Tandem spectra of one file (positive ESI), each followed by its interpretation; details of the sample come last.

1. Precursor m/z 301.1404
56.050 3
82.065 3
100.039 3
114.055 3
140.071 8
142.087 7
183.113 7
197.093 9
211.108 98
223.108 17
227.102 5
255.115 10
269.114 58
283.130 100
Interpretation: Likely formula C13H20N2O6 ([M+H]+, ion C13H21N2O6+). (p = 0.93). Observed at 2.5 min. Collision energy 30.
Peaks:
- 140.071 = C7H10NO2+
- 142.087 = C7H12NO2+
- 183.113 = C9H15N2O2+
- 197.093 = C9H13N2O3+
- 211.108 = C10H15N2O3+ (loss of C3H6O3)
- 223.108 = C11H15N2O3+ (loss of C2H6O3)
- 269.114 = C12H17N2O5+ (loss of CH4O)
- 283.130 = C13H19N2O5+ (loss of H2O)

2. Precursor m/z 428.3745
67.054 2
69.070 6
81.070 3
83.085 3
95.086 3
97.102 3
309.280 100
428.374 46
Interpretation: Composition C25H50NO4+; not identified further. (p = 0.99). Observed at 2.5 min. Collision energy 30.
Peaks:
- 69.070 = C5H9+
- 309.280 = C20H37O2+
- 428.374 = C25H50NO4+ (precursor)

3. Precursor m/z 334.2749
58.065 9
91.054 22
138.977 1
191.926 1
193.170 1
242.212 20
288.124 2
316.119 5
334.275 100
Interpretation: Likely formula C21H36NO2 ([M]+, ion C21H36NO2+). Likely class: Benzene and substituted derivatives. (p = 0.97). Observed at 2.5 min. Collision energy 30.
Peaks:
- 58.065 = C3H8N+
- 91.054 = C7H7+
- 242.212 = C14H28NO2+ (loss of C7H8)
- 334.275 = C21H36NO2+ (precursor)
Possible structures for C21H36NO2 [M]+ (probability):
- C[N+](C)(CCCCCCCCCCCC(=O)O)Cc1ccccc1 (in silico): 0.20
- something else: 0.80

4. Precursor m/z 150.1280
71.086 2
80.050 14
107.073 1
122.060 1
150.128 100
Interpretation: Composition C10H16N+; not identified further. (p = 1.00). Observed at 2.6 min. Collision energy 30.
Peaks:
- 71.086 = C5H11+ (loss of C5H5N)
- 80.050 = C5H6N+ (loss of C5H10)
- 150.128 = C10H16N+ (precursor)
Possible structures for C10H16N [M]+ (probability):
- 1-pentylpyridin-1-ium, CCCCC[n+]1ccccc1: 0.16
- 1-(3-methylbutyl)pyridin-1-ium, CC(C)CC[n+]1ccccc1: 0.10
- something else: 0.74

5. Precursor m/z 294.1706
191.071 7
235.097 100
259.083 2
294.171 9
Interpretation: Composition C16H24NO4+; not identified further. (p = 0.92). Observed at 2.6 min. Collision energy 30.
Peaks:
- 191.071 = C11H11O3+
- 235.097 = C13H15O4+ (loss of C3H9N)
- 294.171 = C16H24NO4+ (precursor)

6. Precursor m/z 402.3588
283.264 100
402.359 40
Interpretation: Composition C23H48NO4+; not identified further. (p = 0.97). Observed at 2.6 min. Collision energy 30.
Peaks:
- 283.264 = C18H35O2+
- 402.359 = C23H48NO4+ (precursor)
Possible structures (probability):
- 2-hexadecanoyloxyethyl-bis(2-hydroxyethyl)-methylazanium, CCCCCCCCCCCCCCCC(=O)OCC[N+](C)(CCO)CCO as [M]+: 0.45
- 2-(2-prop-2-enoxyethoxy)ethyl hexadecanoate, C=CCOCCOCCOC(=O)CCCCCCCCCCCCCCC as [M+NH4]+: 0.05
- 2-[2-[2-(methylamino)ethoxy]ethoxy]ethyl hexadecanoate, CCCCCCCCCCCCCCCC(=O)OCCOCCOCCNC as [M+H]+: 0.05
- something else: 0.45

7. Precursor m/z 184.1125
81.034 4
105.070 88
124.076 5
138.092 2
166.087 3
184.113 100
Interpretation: Likely formula C13H14N ([M]+, ion C13H14N+). (p = 0.98). Observed at 2.6 min. Collision energy 30.
Peaks:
- 105.070 = C8H9+ (loss of C5H5N)
- 184.113 = C13H14N+ (precursor)
Possible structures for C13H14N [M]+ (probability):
- 1-[(3-methylphenyl)methyl]pyridin-1-ium, Cc1cccc(C[n+]2ccccc2)c1: 0.18
- 1-(2-phenylethyl)pyridin-1-ium, c1ccc(CC[n+]2ccccc2)cc1: 0.14
- 1-[(2-methylphenyl)methyl]pyridin-1-ium, Cc1ccccc1C[n+]1ccccc1: 0.08
- something else: 0.60

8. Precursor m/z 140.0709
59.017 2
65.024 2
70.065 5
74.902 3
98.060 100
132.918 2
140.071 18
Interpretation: Composition C7H10NO2+; not identified further. (p = 0.96). Observed at 2.7 min. Collision energy 30.
Peaks:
- 70.065 = C4H8N+ (loss of C3H2O2)
- 98.060 = C5H8NO+ (loss of C2H2O)
- 140.071 = C7H10NO2+ (precursor)
Possible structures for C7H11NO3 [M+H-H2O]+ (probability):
- 2-oxo-1-pyrrolidinepropionate, O=C(O)CCN1CCCC1=O: 0.44
- something else: 0.56

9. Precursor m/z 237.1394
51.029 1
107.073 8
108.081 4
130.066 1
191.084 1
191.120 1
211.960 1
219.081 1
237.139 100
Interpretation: Composition C16H17N2+; not identified further. (p = 0.99). Observed at 2.7 min. Collision energy 30.
Peaks:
- 107.073 = C7H9N+•
- 108.081 = C7H10N+
- 130.066 = C9H8N+
- 237.139 = C16H17N2+ (precursor)

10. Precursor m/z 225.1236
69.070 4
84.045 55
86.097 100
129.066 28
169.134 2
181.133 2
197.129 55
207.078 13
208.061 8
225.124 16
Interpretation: Composition C11H17N2O3+; not identified further. Likely class: Carboxylic acids and derivatives. (p = 1.00). Observed at 2.8 min. Collision energy 30.
Peaks:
- 84.045 = C4H6NO+
- 86.097 = C5H12N+
- 129.066 = C5H9N2O2+ (loss of C6H8O)
- 197.129 = C10H17N2O2+ (loss of CO)
- 225.124 = C11H17N2O3+ (precursor)
Possible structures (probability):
- Pyroglutamylleucine, CC(C)CC(NC(=O)C1CCC(=O)N1)C(=O)O as [M+H-H2O]+: 0.14
- CC(C)CC1NC(=O)C(CCC(=O)O)NC1=O as [M+H-H2O]+: 0.13
- CC(C)CC1NC(=O)C2CC(=O)CN2C1=O as [M+H]+ (in silico): 0.03
- something else: 0.70

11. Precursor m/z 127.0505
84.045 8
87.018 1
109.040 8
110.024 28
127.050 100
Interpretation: Likely formula C5H6N2O2 ([M+H]+, ion C5H7N2O2+). Likely class: Diazines. (p = 1.00). Observed at 2.8 min. Collision energy 30.
Peaks:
- 84.045 = C4H6NO+ (loss of HNCO)
- 109.040 = C5H5N2O+ (loss of H2O)
- 110.024 = C5H4NO2+ (loss of NH3)
- 127.050 = C5H7N2O2+ (precursor)
Possible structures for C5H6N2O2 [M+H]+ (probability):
- Thymine, Cc1cnc(O)nc1O: 0.32
- 6-methyl-1H-pyrimidine-2,4-dione, Cc1cc(=O)[nH]c(=O)[nH]1: 0.07
- something else: 0.61

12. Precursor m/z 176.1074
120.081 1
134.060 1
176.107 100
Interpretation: Composition C11H14NO+; not identified further. (p = 1.00). Observed at 2.8 min. Collision energy 30.
Peaks:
- 120.081 = C8H10N+ (loss of C3H4O)
- 134.060 = C8H8NO+ (loss of C3H6)
- 176.107 = C11H14NO+ (precursor)

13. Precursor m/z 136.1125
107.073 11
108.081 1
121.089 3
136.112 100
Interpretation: Composition C9H14N+; not identified further. (p = 1.00). Observed at 2.8 min. Collision energy 30.
Peaks:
- 107.073 = C7H9N+•
- 108.081 = C7H10N+ (loss of C2H4)
- 121.089 = C8H11N+•
- 136.112 = C9H14N+ (precursor)

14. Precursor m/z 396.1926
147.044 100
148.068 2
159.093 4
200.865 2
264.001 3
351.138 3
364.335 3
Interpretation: Composition C22H26N3O4+; not identified further. (p = 0.98). Observed at 2.9 min. Collision energy 30.
Peaks:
- 147.044 = C9H7O2+

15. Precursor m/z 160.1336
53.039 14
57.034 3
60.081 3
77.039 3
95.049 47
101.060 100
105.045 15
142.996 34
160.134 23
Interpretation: Composition C8H18NO2+; not identified further. (p = 0.98). Observed at 2.9 min. Collision energy 30.
Peaks:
- 53.039 = C4H5+
- 101.060 = C5H9O2+ (loss of C3H9N)
- 160.134 = C8H18NO2+ (precursor)

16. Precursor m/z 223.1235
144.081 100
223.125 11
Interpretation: Composition C15H15N2+; not identified further. (p = 0.95). Observed at 2.9 min. Collision energy 30.
Peaks:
- 144.081 = C10H10N+ (loss of C5H5N)
- 223.125 = C15H15N2+ (precursor)
Possible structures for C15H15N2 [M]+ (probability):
- 3-(2-pyridin-1-ium-1-ylethyl)-1H-indole, c1cc[n+](CCc2c[nH]c3ccccc23)cc1: 0.30
- 4-(2-pyridin-1-ium-1-ylpropan-2-yl)benzonitrile, CC(C)(c1ccc(C#N)cc1)[n+]1ccccc1: 0.04
- something else: 0.66

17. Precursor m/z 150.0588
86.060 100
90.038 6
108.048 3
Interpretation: Likely formula C5H11NO2S ([M+H]+, ion C5H12NO2S+). (p = 0.99). Observed at 2.9 min. Collision energy 30.
Peaks:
- 86.060 = C4H8NO+ (loss of CH4OS)
- 90.038 = C3H8NS+ (loss of C2H4O2)

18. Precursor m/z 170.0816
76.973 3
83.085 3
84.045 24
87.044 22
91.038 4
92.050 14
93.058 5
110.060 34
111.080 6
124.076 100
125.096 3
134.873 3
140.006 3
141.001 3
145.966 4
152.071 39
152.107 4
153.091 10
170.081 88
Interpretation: Likely formula C8H11NO3 ([M+H]+, ion C8H12NO3+). (p = 0.79). Observed at 2.9 min. Collision energy 30.
Peaks:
- 84.045 = C4H6NO+ (loss of C4H6O2)
- 87.044 = C4H7O2+ (loss of C4H5NO)
- 92.050 = C6H6N+ (loss of C2H6O3)
- 110.060 = C6H8NO+ (loss of C2H4O2)
- 111.080 = C7H11O+ (loss of CHNO2)
- 124.076 = C7H10NO+ (loss of CH2O2)
- 152.071 = C8H10NO2+ (loss of H2O)
- 170.081 = C8H12NO3+ (precursor)

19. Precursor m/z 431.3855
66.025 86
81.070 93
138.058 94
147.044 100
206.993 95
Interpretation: No annotation. Observed at 3.0 min. Collision energy 30.

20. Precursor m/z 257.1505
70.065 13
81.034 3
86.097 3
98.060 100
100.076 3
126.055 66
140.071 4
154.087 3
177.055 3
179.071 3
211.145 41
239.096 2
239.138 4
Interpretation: Likely formula C12H20N2O4 ([M+H]+, ion C12H21N2O4+). Likely class: Carboxylic acids and derivatives. (p = 0.91). Observed at 3.0 min. Collision energy 30.
Peaks:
- 70.065 = C4H8N+
- 98.060 = C5H8NO+
- 126.055 = C6H8NO2+
- 140.071 = C7H10NO2+
- 211.145 = C11H19N2O2+ (loss of CH2O2)
Possible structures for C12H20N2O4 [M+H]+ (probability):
- CCC(C)C(NC(=O)CN1CCCC1=O)C(=O)O: 0.16
- CCC(C)C(NC(=O)C1CCCN1C=O)C(=O)O (in silico): 0.12
- something else: 0.72

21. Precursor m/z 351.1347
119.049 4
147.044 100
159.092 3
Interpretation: Likely formula C20H18N2O4 ([M+H]+, ion C20H19N2O4+). (p = 1.00). Observed at 3.1 min. Collision energy 30.
Peaks:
- 147.044 = C9H7O2+
Possible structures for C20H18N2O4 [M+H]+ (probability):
- O=C(C=Cc1ccc(O)cc1)NC(Cc1c[nH]c2ccccc12)C(=O)O: 0.38
- something else: 0.62

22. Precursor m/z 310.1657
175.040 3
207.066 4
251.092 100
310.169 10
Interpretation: Best structure, with high confidence: Sinapine, COc1cc(C=CC(=O)OCC[N+](C)(C)C)cc(OC)c1O (C16H24NO5, [M]+). Likely class: Cinnamic acids and derivatives. (p = 0.94). Observed at 3.1 min. Collision energy 30.
Peaks:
- 251.092 = C13H15O5+ (piece *CCOC(=O)C=Cc1cc(OC)c(O)c(OC)c1)
- 310.169 = C16H24NO5+ (precursor)
Possible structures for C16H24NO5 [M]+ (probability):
- Sinapine, COc1cc(C=CC(=O)OCC[N+](C)(C)C)cc(OC)c1O: 0.94
- something else: 0.06

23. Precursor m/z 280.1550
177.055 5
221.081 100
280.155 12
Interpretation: Composition C15H22NO4+; not identified further. Likely class: Cinnamic acids and derivatives. (p = 0.99). Observed at 3.1 min. Collision energy 30.
Peaks:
- 177.055 = C10H9O3+
- 221.081 = C12H13O4+ (loss of C3H9N)
- 280.155 = C15H22NO4+ (precursor)

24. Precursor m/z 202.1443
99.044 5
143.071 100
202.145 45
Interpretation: Composition C10H20NO3+; not identified further. (p = 0.91). Observed at 3.2 min. Collision energy 30.
Peaks:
- 99.044 = C5H7O2+
- 143.071 = C7H11O3+ (loss of C3H9N)
- 202.145 = C10H20NO3+ (precursor)
Possible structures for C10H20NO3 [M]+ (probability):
- trimethyl-[2-(4-oxopentanoyloxy)ethyl]azanium, CC(=O)CCC(=O)OCC[N+](C)(C)C: 0.35
- something else: 0.65

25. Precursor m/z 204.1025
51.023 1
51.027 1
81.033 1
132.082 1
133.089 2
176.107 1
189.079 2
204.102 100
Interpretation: Composition C12H14NO2+; not identified further. (p = 0.95). Observed at 3.3 min. Collision energy 30.
Peaks:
- 51.023 = C4H3+
- 81.033 = C5H5O+
- 132.082 = C9H10N+ (loss of C3H4O2)
- 133.089 = C9H11N+•
- 176.107 = C11H14NO+ (loss of CO)
- 189.079 = C11H11NO2+•
- 204.102 = C12H14NO2+ (precursor)
Possible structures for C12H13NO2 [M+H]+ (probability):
- 7-(Dimethylamino)-4-methylcoumarin, Cc1cc(=O)oc2cc(N(C)C)ccc12: 0.26
- 6-methoxy-2,8-dimethyl-1H-quinolin-4-one, COc1cc(C)c2[nH]c(C)cc(=O)c2c1: 0.04
- something else: 0.70

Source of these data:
Sample origin: Homo sapiens
Mass spectrometer: Thermo Q Exactive Plus Orbitrap
Study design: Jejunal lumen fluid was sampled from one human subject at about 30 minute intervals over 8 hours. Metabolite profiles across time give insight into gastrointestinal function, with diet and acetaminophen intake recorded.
Material: jejunum lumen supernatant
Method: HILIC, positive mode
Time: time point 13
Sample metadata: factor: Time point 13
Study: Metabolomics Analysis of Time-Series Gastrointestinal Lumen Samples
